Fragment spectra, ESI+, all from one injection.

{"Title": "F1", "Precursor": 129.0658, "Charge": "1+", "productMz": [59.0611, 83.0610, 88.0399, 100.0397, 101.0713, 129.0659], "rel_int": [7, 100, 7, 16, 8, 93], "ann": ["C2H7N2+ loss of C3H2O2", "C4H7N2+ loss of CH2O2", "C3H6NO2+ loss of C2H3N", "C4H6NO2+ loss of CH3N", "C4H9N2O+ loss of CO", "C5H9N2O2+ precursor"]}
-> Ion C5H9N2O2+, likely [M+H]+ of C5H8N2O2; structure open. Class: Carboxylic acids and derivatives. (p = 0.85). Eluted at 626 s. Collision energy 35.
Chance of each structure for C5H8N2O2 [M+H]+: 1,2,5,6-tetrahydropyrimidine-6-carboxylic acid, O=C(O)C1CC=NCN1, p=10%; 1,2,3,6-tetrahydropyrazine-2-carboxylic acid, O=C(O)C1CN=CCN1, p=8%; not listed, p=82%

{"Title": "F2", "Precursor": 357.2856, "Charge": "1+", "productMz": [55.0121, 69.0705, 96.0811, 114.0916, 131.1178, 146.0491, 209.1649, 226.8178, 227.1753, 244.2016, 269.9317, 339.2743, 340.2596, 357.2853], "rel_int": [3, 5, 11, 47, 10, 3, 3, 3, 27, 17, 3, 5, 12, 100], "ann": ["", "C5H9+", "C6H10N+", "C6H12NO+", "C6H15N2O+", "", "C12H21N2O+ loss of C6H16N2O2", "", "C12H23N2O2+ loss of C6H14N2O", "C12H26N3O2+ loss of C6H11NO", "", "", "C18H34N3O3+ loss of NH3", "C18H37N4O3+ precursor"]}
-> Ion C18H37N4O3+, likely [M+H]+ of C18H36N4O3; structure open. (p = 0.97). Eluted at 630 s. Collision energy 35.
Chance of each structure for C18H36N4O3 [M+H]+: NCCCCCC(=O)NCCCCCC(=O)NCCCCCC(N)=O (in silico), p=21%; not listed, p=79%

{"Title": "F3", "Precursor": 169.0276, "Charge": "1+", "productMz": [74.9316, 105.9961, 124.0064, 169.0278], "rel_int": [3, 9, 100, 10], "ann": ["", "C2H4NO2S+ loss of CH5NO2", "C2H6NO3S+ loss of CH3NO", "C3H9N2O4S+ precursor"]}
-> Ion C3H9N2O4S+, likely [M+H]+ of C3H8N2O4S; structure open. Class: Carboxylic acids and derivatives. (p = 0.96). Eluted at 639 s. Collision energy 35.
Chance of each structure for C3H8N2O4S [M+H]+: 2-amino-2-carbamoylethane-1-sulfonic acid, NC(=O)C(N)CS(=O)(=O)O, p=43%; not listed, p=57%

{"Title": "F4", "Precursor": 275.1346, "Charge": "1+", "productMz": [83.0610, 84.0450, 101.0713, 128.0820, 129.0660, 130.0500, 147.0764, 223.0710, 240.0980, 241.0817, 252.0748, 257.1244, 258.1086, 275.1355], "rel_int": [38, 100, 9, 8, 24, 41, 11, 9, 25, 33, 10, 76, 46, 7], "ann": ["C4H7N2+ loss of C6H12N2O5", "C4H6NO+ loss of C6H13N3O4", "C4H9N2O+ loss of C6H10N2O4", "C5H10N3O+ loss of C5H9NO4", "C5H9N2O2+ loss of C5H10N2O3", "C5H8NO3+ loss of C5H11N3O2", "C5H11N2O3+ loss of C5H8N2O2", "", "C10H14N3O4+ loss of H2O + NH3", "", "", "C10H17N4O4+ loss of H2O", "C10H16N3O5+ loss of NH3", "C10H19N4O5+ precursor"]}
-> Ion C10H19N4O5+, likely [M+H]+ of C10H18N4O5; structure open. Class: Carboxylic acids and derivatives. (p = 0.97). Eluted at 672 s. Collision energy 35.
Chance of each structure for C10H18N4O5 [M+H]+: H-Gln-Gln-OH, NC(=O)CCC(N)C(=O)NC(CCC(N)=O)C(=O)O, p=17%; Glutaminyl-Gamma-glutamate, NC(=O)CCC(N)C(=O)NC(=O)CCC(N)C(=O)O, p=3%; not listed, p=80%

{"Title": "F5", "Precursor": 117.0548, "Charge": "1+", "productMz": [53.0394, 55.0550, 57.0343, 71.0135, 71.0499, 72.0450, 74.9314, 75.0448, 76.9286, 89.0238, 95.0498, 99.0445, 117.0548], "rel_int": [2, 51, 83, 47, 14, 4, 5, 35, 4, 22, 3, 27, 100], "ann": ["", "C4H7+ loss of CH2O3", "C3H5O+ loss of C2H4O2", "C3H3O2+ loss of C2H6O", "C4H7O+ loss of CH2O2", "", "", "C3H7O2+ loss of C2H2O", "", "C3H5O3+ loss of C2H4", "", "C5H7O2+ loss of H2O", "C5H9O3+ precursor"]}
-> The ion is C5H9O3+. Possibly formed in the source. (p = 1.00). Eluted at 675 s. Collision energy 35.

{"Title": "F6", "Precursor": 347.1445, "Charge": "1+", "productMz": [179.0814, 182.0810, 185.0922, 186.1000, 187.0838, 197.0923, 199.1077, 200.1157, 209.0923, 227.1026, 244.1417, 288.1317, 303.1184, 347.1447], "rel_int": [1, 1, 3, 7, 2, 3, 1, 7, 2, 3, 4, 2, 18, 100], "ann": ["", "C9H12NO3+ loss of C5H11NO5", "C8H13N2O3+ loss of C6H10O5", "", "", "C9H13N2O3+ loss of C5H10O5", "C9H15N2O3+ loss of C5H8O5", "", "C10H13N2O3+ loss of C4H10O5", "C10H15N2O4+ loss of C4H8O4", "", "C12H20N2O6+•", "", "C14H23N2O8+ precursor"]}
-> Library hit: Porphyra-334; C14H22N2O8; [M+H]+; CC(O)C(NC1=C(OC)C(=NCC(=O)O)CC(O)(CO)C1)C(=O)O. Class: Carboxylic acids and derivatives. Eluted at 676 s. Collision energy 35.

{"Title": "F7", "Precursor": 193.0529, "Charge": "1+", "productMz": [56.0502, 61.0114, 63.0271, 73.0291, 75.0270, 85.0290, 91.0394, 103.0216, 113.0236, 121.0320, 131.0340, 149.0444, 165.1387, 193.0530], "rel_int": [2, 2, 32, 39, 58, 25, 2, 30, 30, 13, 71, 2, 2, 100], "ann": ["", "", "C2H7S+ loss of C5H6O4", "C3H5O2+ loss of C4H8O2S", "C3H7S+ loss of C4H6O4", "C4H5O2+ loss of C3H8O2S", "", "C4H7OS+ loss of C3H6O3", "C5H5O3+ loss of C2H8OS", "C4H9O2S+ loss of C3H4O2", "C5H7O4+ loss of C2H6S", "", "", "C7H13O4S+ precursor"]}
-> The ion is C7H13O4S+. (p = 0.97). Eluted at 687 s. Collision energy 35.

{"Title": "F8", "Precursor": 303.1185, "Charge": "1+", "productMz": [84.9103, 151.0865, 185.0915, 199.1074, 200.1155, 209.0911, 242.0897, 244.1050, 250.9351, 257.1124, 257.9802, 288.0950, 295.3082, 303.1184], "rel_int": [2, 3, 2, 2, 28, 2, 2, 9, 3, 3, 2, 7, 2, 100], "ann": ["", "C8H11N2O+ loss of C4H8O6", "", "C9H15N2O3+ loss of C3H4O4", "", "", "", "", "", "", "", "C11H16N2O7+•", "", "C12H19N2O7+ precursor"]}
-> Ion C12H19N2O7+, likely [M+H]+ of C12H18N2O7; structure open. Class: Carboxylic acids and derivatives. (p = 0.96). Eluted at 700 s. Collision energy 35.
Chance of each structure for C12H18N2O7 [M+H]+: Mycosporine-2-glycine, COC1=C(NCC(=O)O)CC(O)(CO)CC1=NCC(=O)O, p=35%; CNC1=C(OC)C(=NC(C(=O)O)C(=O)O)CC(O)(CO)C1 (in silico), p=5%; CCN=C1CC(O)(C(=O)O)C(O)C(NCC(=O)O)=C1OC (in silico), p=3%; not listed, p=57%

{"Title": "F9", "Precursor": 282.1182, "Charge": "1+", "productMz": [56.0503, 57.0343, 74.0607, 98.0605, 102.0555, 103.0394, 116.0708, 130.0500, 134.0813, 144.0656, 162.0762, 190.0710, 253.9782, 282.1182], "rel_int": [7, 10, 50, 6, 5, 11, 16, 35, 58, 59, 9, 44, 9, 100], "ann": ["C3H6N+", "C3H5O+", "C3H8NO+", "C5H8NO+ loss of C5H12O7", "C4H8NO2+ loss of C6H12O6", "C4H7O3+ loss of C6H13NO5", "C5H10NO2+ loss of C5H10O6", "C5H8NO3+ loss of C5H12O5", "C5H12NO3+ loss of C5H8O5", "C6H10NO3+ loss of C4H10O5", "C6H12NO4+ loss of C4H8O4", "C7H12NO5+ loss of C3H8O3", "", "C10H20NO8+ precursor"]}
-> Ion formula probably C10H20NO8+. (p = 0.51). Eluted at 703 s. Collision energy 35.

{"Title": "F10", "Precursor": 266.1233, "Charge": "1+", "productMz": [60.0814, 73.0290, 86.0970, 104.1074, 132.1020, 180.7960, 191.0251, 193.9903, 212.0008, 216.9692, 220.0520, 220.1178, 249.1957, 266.1232], "rel_int": [5, 5, 6, 87, 28, 2, 4, 5, 5, 6, 4, 2, 3, 100], "ann": ["C3H10N+", "C3H5O2+ loss of C7H15NO5", "C5H12N+ loss of C5H8O7", "C5H14NO+ loss of C5H6O6", "C6H14NO2+ loss of C4H6O5", "", "", "", "", "", "", "", "", "C10H20NO7+ precursor"]}
-> Ion C10H20NO7+, likely [M]+ of C10H20NO7; structure open. (p = 0.94). Eluted at 725 s. Collision energy 35.
Chance of each structure for C10H20NO7 [M]+: C[N+](C)(C)CCOC(=O)C(O)C(O)C(O)C(=O)O (in silico), p=21%; not listed, p=79%

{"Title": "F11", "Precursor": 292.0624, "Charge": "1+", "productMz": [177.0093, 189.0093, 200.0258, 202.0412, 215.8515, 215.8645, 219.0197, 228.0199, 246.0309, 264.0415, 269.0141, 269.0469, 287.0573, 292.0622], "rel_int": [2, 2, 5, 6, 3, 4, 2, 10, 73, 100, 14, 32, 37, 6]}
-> Unknown. Eluted at 734 s. Collision energy 35.

{"Title": "F12", "Precursor": 246.1559, "Charge": "1+", "productMz": [60.0564, 70.0658, 112.0872, 114.0663, 115.0867, 116.0707, 158.0923, 170.0808, 175.1190, 186.1239, 187.1072, 196.9731, 229.1292, 246.1560], "rel_int": [11, 47, 7, 7, 5, 5, 9, 4, 23, 3, 5, 5, 10, 100], "ann": ["", "C4H8N+ loss of C5H12N4O3", "C5H10N3+ loss of C4H10N2O3", "C4H8N3O+ loss of C5H12N2O2", "C5H11N2O+ loss of C4H9N3O2", "C5H10NO2+ loss of C4H10N4O", "C6H12N3O2+ loss of C3H8N2O", "", "C6H15N4O2+ loss of C3H5NO", "C8H16N3O2+ loss of CH4N2O", "", "", "C9H17N4O3+ loss of NH3", "C9H20N5O3+ precursor"]}
-> Ion C9H20N5O3+, likely [M+H]+ of C9H19N5O3; structure open. Class: Carboxylic acids and derivatives. (p = 0.97). Eluted at 753 s. Collision energy 35.
Chance of each structure for C9H19N5O3 [M+H]+: Arginylalanine, CC(NC(=O)C(N)CCCNC(=N)N)C(=O)O, p=42%; alanylarginine, CC(N)C(=O)NC(CCCN=C(N)N)C(=O)O, p=5%; not listed, p=53%

{"Title": "F13", "Precursor": 159.0764, "Charge": "1+", "productMz": [70.0658, 76.9286, 95.0496, 96.0530, 106.0485, 113.0712, 114.0552, 115.0868, 117.9906, 135.9700, 136.0007, 142.0041, 154.0105, 159.0763], "rel_int": [100, 30, 10, 47, 14, 81, 20, 11, 16, 14, 40, 26, 21, 43], "ann": ["C4H8N+ loss of C2H3NO3", "", "", "", "", "C5H9N2O+ loss of CH2O2", "C5H8NO2+ loss of CH3NO", "C5H11N2O+ loss of CO2", "", "", "", "", "", "C6H11N2O3+ precursor"]}
-> The ion is C6H11N2O3+. Another ion of the same compound would help confirm this. (p = 0.97). Eluted at 758 s. Collision energy 35.

{"Title": "F14", "Precursor": 173.0208, "Charge": "1+", "productMz": [57.0343, 75.0447, 98.9846, 116.9950], "rel_int": [2, 3, 100, 5], "ann": ["", "", "H4O4P+ loss of C3H6O2", "H6O5P+ loss of C3H4O"]}
-> Ion C3H10O6P+, likely [M+H]+ of C3H9O6P; structure open. (p = 0.97). Eluted at 766 s. Collision energy 35.
Chance of each structure for C3H9O6P [M+H]+: Glycerol 3-phosphate, O=P(O)(O)OCC(O)CO, p=31%; Glycerol 2-phosphate, O=P(O)(O)OC(CO)CO, p=13%; not listed, p=56%

{"Title": "F15", "Precursor": 204.0865, "Charge": "1+", "productMz": [71.9294, 75.1058, 120.0567, 126.0552, 138.0552, 144.0655, 154.9981, 168.0654, 178.0142, 180.9085, 180.9915, 186.0760, 199.0033, 204.0870], "rel_int": [15, 17, 14, 24, 100, 23, 24, 17, 24, 19, 24, 16, 16, 22], "ann": ["", "", "", "C6H8NO2+ loss of C2H6O3", "C7H8NO2+ loss of CH6O3", "C6H10NO3+ loss of C2H4O2", "", "C8H10NO3+ loss of 2 H2O", "", "", "", "C8H12NO4+ loss of H2O", "", "C8H14NO5+ precursor"]}
-> The ion is C8H14NO5+. (p = 1.00). Eluted at 781 s. Collision energy 35.
Chance of each structure for C8H15NO6 [M+H-H2O]+: N-acetylglucosamine, CC(=O)NC1C(O)OC(CO)C(O)C1O, p=17%; CC(=O)NC1C(O)C(O)OC(CO)C1O, p=4%; not listed, p=79%

{"Title": "F16", "Precursor": 338.3414, "Charge": "1+", "productMz": [57.0706, 69.0706, 71.0862, 81.0705, 83.0861, 84.0449, 95.0859, 97.1016, 102.0553, 109.1014, 209.0476, 303.3043, 321.3150, 338.3414], "rel_int": [19, 34, 16, 14, 34, 35, 15, 27, 21, 12, 19, 16, 25, 100], "ann": ["C4H9+", "C5H9+", "C5H11+", "C6H9+", "C6H11+", "C4H6NO+", "C7H11+", "C7H13+", "", "C8H13+", "", "", "", "C22H44NO+ precursor"]}
-> The ion is C22H44NO+. Class: Fatty Acyls. (p = 1.00). Eluted at 789 s. Collision energy 35.

{"Title": "F17", "Precursor": 335.0734, "Charge": "1+", "productMz": [75.0449, 81.0342, 85.0291, 98.9847, 99.0446, 109.0288, 116.9950, 127.0393, 145.0498, 155.0105, 163.0601, 173.0211, 261.0371, 335.0737], "rel_int": [2, 11, 3, 100, 2, 17, 5, 4, 3, 2, 5, 27, 26, 23], "ann": ["", "C5H5O+", "", "H4O4P+", "", "C6H5O2+", "", "C6H7O3+", "", "", "C6H11O5+ loss of C3H9O6P", "C3H10O6P+ loss of C6H10O5", "C6H14O9P+ loss of C3H6O2", "C9H20O11P+ precursor"]}
-> Ion C9H20O11P+, likely [M+H]+ of C9H19O11P; structure open. Class: Glycerophospholipids. (p = 1.00). Eluted at 797 s. Collision energy 35.
Chance of each structure for C9H19O11P [M+H]+: Glycerylphosphoinositol, O=P(O)(OCC(O)CO)OC1C(O)C(O)C(O)C(O)C1O, p=39%; O=P(O)(OCC(O)CO)OC1OC(CO)C(O)C(O)C1O, p=4%; O=P(O)(OC(CO)CO)OC1C(O)C(O)C(O)C(O)C1O (in silico), p=3%; not listed, p=54%

{"Title": "F18", "Precursor": 261.1555, "Charge": "1+", "productMz": [70.0658, 81.0341, 84.0450, 85.0290, 98.9846, 101.0715, 109.0287, 115.0869, 130.0500, 147.0764, 214.9741, 227.1026, 244.1291, 261.1557], "rel_int": [91, 3, 9, 4, 16, 6, 5, 45, 44, 100, 4, 4, 22, 25], "ann": ["C4H8N+ loss of C6H13N3O4", "", "C4H6NO+ loss of C6H15N3O3", "", "", "C4H9N2O+ loss of C6H12N2O3", "C6H5O2+ loss of C4H16N4O2", "C5H11N2O+ loss of C5H10N2O3", "C5H8NO3+ loss of C5H13N3O", "C5H11N2O3+ loss of C5H10N2O", "", "", "C10H18N3O4+ loss of NH3", "C10H21N4O4+ precursor"]}
-> Ion C10H21N4O4+, likely [M+H]+ of C10H20N4O4; structure open. Class: Carboxylic acids and derivatives. (p = 0.99). Eluted at 803 s. Collision energy 35.
Chance of each structure for C10H20N4O4 [M+H]+: NCCCC(N)C(=O)NC(CCC(N)=O)C(=O)O (in silico), p=16%; not listed, p=84%

{"Title": "F19", "Precursor": 184.0732, "Charge": "1+", "productMz": [60.0816, 71.0736, 86.0970, 98.9846, 117.0513, 118.0352, 119.9879, 125.0000, 135.0615, 137.9981, 156.0080, 161.0141, 161.0408, 184.0733], "rel_int": [9, 2, 44, 2, 3, 2, 4, 31, 2, 10, 3, 2, 3, 100], "ann": ["C3H10N+ protonated trimethylamine", "", "C5H12N+ loss of H3PO4", "", "", "", "", "C2H6O4P+ loss of C3H9N", "", "", "", "", "", "C5H15NO4P+ precursor"]}
-> [M]+ of C5H15NO4P: Phosphocholine, C[N+](C)(C)CCOP(=O)([O-])O. Class: Organonitrogen compounds. (p = 0.97). Eluted at 864 s. Collision energy 35.
Chance of each structure for C5H14NO4P [M]+: Phosphocholine, C[N+](C)(C)CCOP(=O)([O-])O, p=97%; not listed, p=3%

{"Title": "F20", "Precursor": 184.0732, "Charge": "1+", "productMz": [60.0815, 71.0736, 86.0970, 98.9846, 104.1074, 117.0510, 119.9879, 125.0000, 137.9981, 143.0301, 156.0078, 161.0143, 161.0408, 184.0733], "rel_int": [8, 2, 47, 2, 2, 2, 6, 32, 11, 1, 2, 3, 4, 100], "ann": ["C3H10N+ protonated trimethylamine", "", "C5H12N+ loss of H3PO4", "", "", "", "", "C2H6O4P+ loss of C3H9N", "", "", "", "", "", "C5H15NO4P+ precursor"]}
-> [M]+ of C5H15NO4P: Phosphocholine, C[N+](C)(C)CCOP(=O)([O-])O. Class: Organonitrogen compounds. (p = 0.97). Eluted at 886 s. Collision energy 35.
Chance of each structure for C5H14NO4P [M]+: Phosphocholine, C[N+](C)(C)CCOP(=O)([O-])O, p=97%; not listed, p=3%

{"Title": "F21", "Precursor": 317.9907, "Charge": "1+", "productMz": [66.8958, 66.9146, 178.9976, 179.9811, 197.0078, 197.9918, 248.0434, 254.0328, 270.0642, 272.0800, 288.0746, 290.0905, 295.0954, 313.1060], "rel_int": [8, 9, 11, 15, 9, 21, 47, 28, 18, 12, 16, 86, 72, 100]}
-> Unassigned. Eluted at 887 s. Collision energy 35.

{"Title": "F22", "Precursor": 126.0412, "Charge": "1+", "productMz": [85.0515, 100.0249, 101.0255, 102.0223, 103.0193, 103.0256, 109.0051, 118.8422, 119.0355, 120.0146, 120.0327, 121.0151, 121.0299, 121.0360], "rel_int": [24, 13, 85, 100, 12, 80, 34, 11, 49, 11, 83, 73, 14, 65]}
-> Unknown. Eluted at 931 s. Collision energy 35.

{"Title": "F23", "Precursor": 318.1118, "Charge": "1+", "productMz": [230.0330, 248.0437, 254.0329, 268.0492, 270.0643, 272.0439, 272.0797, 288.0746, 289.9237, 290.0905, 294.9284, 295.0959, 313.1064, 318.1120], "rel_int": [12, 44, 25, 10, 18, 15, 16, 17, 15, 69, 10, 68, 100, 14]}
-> No confident match or formula. Eluted at 940 s. Collision energy 35.

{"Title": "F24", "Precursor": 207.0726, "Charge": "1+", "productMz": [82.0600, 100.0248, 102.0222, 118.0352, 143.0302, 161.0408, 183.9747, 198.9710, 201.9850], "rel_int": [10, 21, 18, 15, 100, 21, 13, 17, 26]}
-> Unassigned. Eluted at 961 s. Collision energy 35.

{"Title": "F25", "Precursor": 189.1596, "Charge": "1+", "productMz": [60.0816, 84.0814, 92.9831, 130.0865, 131.0973, 143.0302, 145.8722, 189.1598], "rel_int": [31, 100, 2, 81, 2, 3, 2, 66], "ann": ["C3H10N+ loss of C6H11NO2", "C5H10N+ loss of C4H11NO2", "", "C6H12NO2+ loss of C3H9N", "", "", "", "C9H21N2O2+ precursor"]}
-> The ion is C9H21N2O2+. Class: Carboxylic acids and derivatives. (p = 1.00). Eluted at 994 s. Collision energy 35.

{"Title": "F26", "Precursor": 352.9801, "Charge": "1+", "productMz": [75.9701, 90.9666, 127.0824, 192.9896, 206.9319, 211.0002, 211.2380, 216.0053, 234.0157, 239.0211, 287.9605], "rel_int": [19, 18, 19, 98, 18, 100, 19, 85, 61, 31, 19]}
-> No annotation. Eluted at 1043 s. Collision energy 35.

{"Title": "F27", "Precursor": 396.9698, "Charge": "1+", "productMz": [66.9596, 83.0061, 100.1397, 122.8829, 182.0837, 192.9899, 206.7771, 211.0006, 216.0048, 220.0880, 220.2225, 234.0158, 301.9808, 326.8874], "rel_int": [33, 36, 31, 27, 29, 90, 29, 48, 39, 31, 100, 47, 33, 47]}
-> Unassigned. Eluted at 1069 s. Collision energy 35.

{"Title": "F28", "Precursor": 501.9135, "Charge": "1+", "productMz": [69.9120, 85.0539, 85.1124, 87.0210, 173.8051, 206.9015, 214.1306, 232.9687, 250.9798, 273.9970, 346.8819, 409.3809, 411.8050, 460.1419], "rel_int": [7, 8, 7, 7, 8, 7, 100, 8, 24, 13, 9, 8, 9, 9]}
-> No confident match or formula. Eluted at 1091 s. Collision energy 35.

{"Title": "F29", "Precursor": 130.0975, "Charge": "1+", "productMz": [59.0613, 60.0563, 68.9382, 70.0658, 71.0498, 74.0970, 75.9722, 78.0879, 79.9898, 83.9404, 84.0451, 84.0813, 112.0873, 130.0976], "rel_int": [9, 9, 8, 100, 16, 16, 8, 7, 9, 8, 10, 33, 17, 32], "ann": ["C2H7N2+ loss of C3H5NO", "", "", "C4H8N+ loss of CH4N2O", "C4H7O+ loss of CH5N3", "C4H12N+ loss of CN2O", "", "", "", "", "C4H6NO+ loss of CH6N2", "", "C5H10N3+ loss of H2O", "C5H12N3O+ precursor"]}
-> The ion is C5H12N3O+. Possibly formed in the source. (p = 0.99). Eluted at 1157 s. Collision energy 35.

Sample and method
Acquired on: Q Exactive
Sample: time: 96 hours; dose: 90 nM; treatment: 13C7,15N-labelled homarine; latitude and longitude as deposited: 48.15 N, 123.01 W; method: HILIC positive mode DDA; material: marine particulate matter on filter; setting: Puget Sound seawater, 8 m depth, summer
Study: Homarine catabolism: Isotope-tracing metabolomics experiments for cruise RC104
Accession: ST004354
